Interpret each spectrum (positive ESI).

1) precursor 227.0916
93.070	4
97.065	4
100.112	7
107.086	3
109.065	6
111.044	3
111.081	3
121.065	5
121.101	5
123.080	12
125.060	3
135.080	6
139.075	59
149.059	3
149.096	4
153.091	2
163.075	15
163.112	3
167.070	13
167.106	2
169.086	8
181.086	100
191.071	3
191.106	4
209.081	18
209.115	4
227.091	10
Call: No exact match. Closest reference: Hydroxyphenyllactic acid, O=C(O)C(O)Cc1ccc(O)cc1 ([M+H]+ 183.0652), shifted by +44.0262 (+C2H4O). Likely C11H14O5, observed as [M+H]+. The link is tentative. Retention 197 s.
Assigned peaks: 227.091: precursor | 209.081: C11H13O4+ loss of H2O | 191.071: C11H11O3+ loss of 2 H2O | 181.086: C10H13O3+ loss of CH2O2 | 167.070: C9H11O3+ loss of C2H4O2 | 163.075: C10H11O2+ loss of CH2O2 + H2O | 153.091: C9H13O2+ loss of C2H2O3 | 149.059: C9H9O2+ loss of C2H6O3 | 139.075: C8H11O2+ loss of C3H4O3 | 135.080: C9H11O+ loss of C2H4O4 | 123.080: C8H11O+ loss of C3H4O4 | 111.081: C7H11O+ loss of C4H4O4 | 109.065: C7H9O+ loss of C4H6O4 | 97.065: C6H9O+ loss of C5H6O4 | 93.070: C7H9+ loss of C4H6O5

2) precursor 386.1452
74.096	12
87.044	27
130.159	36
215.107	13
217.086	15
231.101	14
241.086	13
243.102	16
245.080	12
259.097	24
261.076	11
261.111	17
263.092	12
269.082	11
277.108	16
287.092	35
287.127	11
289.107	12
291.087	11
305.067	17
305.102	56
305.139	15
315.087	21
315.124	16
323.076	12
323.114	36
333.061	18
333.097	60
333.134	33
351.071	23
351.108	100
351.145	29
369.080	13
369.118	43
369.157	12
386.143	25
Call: Ion C17H24NO9+, likely [M+NH4]+ of C17H20O9; structure open. Estimated probability 0.91. Retention 181 s.
Assigned peaks: 386.143: precursor | 369.118: C17H21O9+ loss of NH3 | 351.108: C17H19O8+ loss of H2O + NH3 | 333.097: C17H17O7+ loss of 2 H2O + NH3 | 323.114: C16H19O7+ loss of CH5NO2 | 323.076: C15H15O8+ loss of C2H9NO | 315.087: C17H15O6+ loss of H9NO3 | 305.102: C16H17O6+ loss of CH7NO3 | 305.067: C15H13O7+ loss of C2H11NO2 | 291.087: C15H15O6+ loss of C2H9NO3 | 289.107: C16H17O5+ loss of CH7NO4 | 287.092: C16H15O5+ loss of CH9NO4 | 277.108: C15H17O5+ loss of C2H7NO4 | 269.082: C16H13O4+ loss of CH11NO5 | 263.092: C14H15O5+ loss of C3H9NO4 | 261.111: C15H17O4+ loss of C2H7NO5 | 261.076: C14H13O5+ loss of C3H11NO4 | 259.097: C15H15O4+ loss of C2H9NO5 | 245.080: C14H13O4+ loss of C3H11NO5 | 243.102: C15H15O3+ loss of C2H9NO6 | 241.086: C15H13O3+ loss of C2H11NO6 | 231.101: C14H15O3+ loss of C3H9NO6 | 217.086: C13H13O3+ loss of C4H11NO6 | 215.107: C14H15O2+ loss of C3H9NO7 | 87.044: C4H7O2+

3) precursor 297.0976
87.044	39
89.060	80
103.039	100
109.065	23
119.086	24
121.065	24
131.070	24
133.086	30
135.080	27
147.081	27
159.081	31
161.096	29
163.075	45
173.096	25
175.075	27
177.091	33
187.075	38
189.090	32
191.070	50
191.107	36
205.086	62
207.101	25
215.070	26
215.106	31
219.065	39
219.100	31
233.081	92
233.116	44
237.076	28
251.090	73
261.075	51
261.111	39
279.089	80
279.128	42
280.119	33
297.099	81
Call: Ion formula C14H17O7+; adduct and structure open. Estimated probability 1.00. Retention 175 s.
Assigned peaks: 297.099: precursor | 261.075: C14H13O5+ loss of 2 H2O | 251.090: C13H15O5+ loss of CH2O2 | 237.076: C12H13O5+ loss of C2H4O2 | 233.081: C13H13O4+ loss of CH2O2 + H2O | 219.100: C13H15O3+ loss of CH2O4 | 219.065: C12H11O4+ loss of C2H6O3 | 215.070: C13H11O3+ loss of CH6O4 | 207.101: C12H15O3+ loss of C2H2O4 | 205.086: C12H13O3+ loss of C2H4O4 | 191.107: C12H15O2+ loss of C2H2O5 | 191.070: C11H11O3+ loss of C3H6O4 | 189.090: C12H13O2+ loss of C2H4O5 | 187.075: C12H11O2+ loss of C2H6O5 | 177.091: C11H13O2+ loss of C3H4O5 | 175.075: C11H11O2+ loss of C3H6O5 | 173.096: C12H13O+ loss of C2H4O6 | 163.075: C10H11O2+ loss of C4H6O5 | 161.096: C11H13O+ loss of C3H4O6 | 159.081: C11H11O+ loss of C3H6O6 | 147.081: C10H11O+ loss of C4H6O6 | 135.080: C9H11O+ loss of C5H6O6 | 133.086: C6H13O3+ loss of C8H4O4 | 131.070: C6H11O3+ loss of C8H6O4 | 121.065: C8H9O+ loss of C6H8O6 | 119.086: C9H11+ loss of C5H6O7 | 109.065: C7H9O+ loss of C7H8O6 | 103.039: C4H7O3+ loss of C10H10O4 | 89.060: C4H9O2+ | 87.044: C4H7O2+

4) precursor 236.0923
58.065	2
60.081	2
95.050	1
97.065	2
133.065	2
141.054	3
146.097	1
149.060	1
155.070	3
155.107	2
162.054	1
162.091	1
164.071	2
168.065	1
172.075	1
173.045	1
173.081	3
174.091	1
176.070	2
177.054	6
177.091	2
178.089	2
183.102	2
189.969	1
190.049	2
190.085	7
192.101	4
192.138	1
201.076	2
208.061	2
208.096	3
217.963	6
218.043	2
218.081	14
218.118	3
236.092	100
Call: Ion formula C12H14NO4+; adduct and structure open. Estimated probability 0.99. Retention 75 s.
Assigned peaks: 236.092: precursor | 218.081: C12H12NO3+ loss of H2O | 208.096: C11H14NO3+ loss of CO | 208.061: C10H10NO4+ loss of C2H4 | 192.101: C11H14NO2+ loss of CO2 | 190.085: C11H12NO2+ loss of CH2O2 | 190.049: C10H8NO3+ loss of C2H6O | 177.091: C11H13O2+ loss of CHNO2 | 177.054: C10H9O3+ loss of C2H5NO | 176.070: C10H10NO2+ loss of C2H4O2 | 174.091: C11H12NO+ loss of CH2O3 | 172.075: C11H10NO+ loss of CH2O2 + H2O | 168.065: C8H10NO3+ loss of C4H4O | 164.071: C9H10NO2+ loss of C3H4O2 | 162.091: C10H12NO+ loss of C2H2O3 | 162.054: C9H8NO2+ loss of C3H6O2 | 155.070: C8H11O3+ loss of C4H3NO | 149.060: C9H9O2+ loss of C3H5NO2 | 146.097: C10H12N+ loss of C2H2O4 | 141.054: C7H9O3+ loss of C5H5NO | 133.065: C9H9O+ loss of C3H5NO3 | 97.065: C6H9O+ loss of C6H5NO3 | 95.050: C6H7O+ loss of C6H7NO3 | 58.065: C3H8N+ loss of C9H6O4

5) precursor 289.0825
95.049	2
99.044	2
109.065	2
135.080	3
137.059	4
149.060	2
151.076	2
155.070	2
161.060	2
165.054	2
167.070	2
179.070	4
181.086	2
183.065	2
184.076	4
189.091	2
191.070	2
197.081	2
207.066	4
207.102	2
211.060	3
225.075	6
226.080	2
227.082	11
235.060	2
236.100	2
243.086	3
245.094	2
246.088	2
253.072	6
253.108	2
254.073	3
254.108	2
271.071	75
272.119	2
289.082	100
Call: Ion formula C14H13N2O5+; adduct and structure open. Estimated probability 0.95. Retention 157 s.
Assigned peaks: 289.082: precursor | 271.071: C14H11N2O4+ loss of H2O | 227.082: C13H11N2O2+ loss of CH2O3 | 207.066: C11H11O4+ loss of C3H2N2O | 184.076: C12H10NO+ loss of C2H3NO4 | 179.070: C10H11O3+ loss of C4H2N2O2 | 137.059: C8H9O2+ loss of C6H4N2O3

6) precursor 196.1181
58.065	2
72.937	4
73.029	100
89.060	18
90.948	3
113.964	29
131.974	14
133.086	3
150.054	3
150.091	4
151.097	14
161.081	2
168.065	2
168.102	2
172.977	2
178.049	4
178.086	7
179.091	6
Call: Ion C7H18NO5+, likely [M+NH4]+ of C7H14O5; structure open. Likely class: Carboxylic acids and derivatives. Estimated probability 0.99. Retention 146 s.
Candidates for C7H14O5 [M+NH4]+, with the chance of each: 2-[2-(2-hydroxyethoxy)ethoxy]ethyl formate, O=COCCOCCOCCO: 0.44 | other: 0.56
Assigned peaks: 179.091: C7H15O5+ loss of NH3 | 151.097: C6H15O4+ loss of CH3NO | 89.060: C4H9O2+ loss of C3H9NO3 | 73.029: C3H5O2+ loss of C4H13NO3

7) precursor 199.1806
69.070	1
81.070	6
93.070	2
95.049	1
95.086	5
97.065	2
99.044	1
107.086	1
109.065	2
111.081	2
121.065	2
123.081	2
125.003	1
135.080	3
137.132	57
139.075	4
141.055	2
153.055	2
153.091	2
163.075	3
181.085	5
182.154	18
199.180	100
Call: Ion formula C11H23N2O+; adduct and structure open. Estimated probability 1.00. Retention 160 s.
Assigned peaks: 199.180: precursor | 182.154: C11H20NO+ loss of NH3 | 137.132: C10H17+ loss of CH6N2O | 111.081: C7H11O+ loss of C4H12N2 | 97.065: C6H9O+ loss of C5H14N2 | 95.086: C7H11+ loss of C4H12N2O | 81.070: C6H9+ loss of C5H14N2O

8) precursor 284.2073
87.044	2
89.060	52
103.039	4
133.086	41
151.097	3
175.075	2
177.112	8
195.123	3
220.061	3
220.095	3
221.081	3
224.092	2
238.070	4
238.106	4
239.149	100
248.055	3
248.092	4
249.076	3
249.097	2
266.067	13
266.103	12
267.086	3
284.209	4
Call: Ion C12H30NO6+, likely [M+NH4]+ of C12H26O6; structure open. Likely class: Organooxygen compounds. Estimated probability 0.91. Retention 150 s.
Candidates for C12H26O6 [M+NH4]+, with the chance of each: 3,6,9,12,15-Pentaoxaheptadecan-1-ol, CCOCCOCCOCCOCCOCCO: 0.41 | other: 0.59
Assigned peaks: 284.209: precursor | 239.149: C10H23O6+ loss of C2H7N | 133.086: C6H13O3+ loss of C6H17NO3 | 103.039: C4H7O3+ loss of C8H23NO3 | 89.060: C4H9O2+ loss of C8H21NO4

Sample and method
Source given for the study: Cyanobacteria
Acquired on: Q Exactive
Preparation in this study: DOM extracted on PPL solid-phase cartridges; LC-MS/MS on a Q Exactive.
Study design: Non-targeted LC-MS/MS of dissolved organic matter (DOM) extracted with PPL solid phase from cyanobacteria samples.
Extract: PPL solid phase extraction
Material: dissolved organic matter PPL extract
Dataset: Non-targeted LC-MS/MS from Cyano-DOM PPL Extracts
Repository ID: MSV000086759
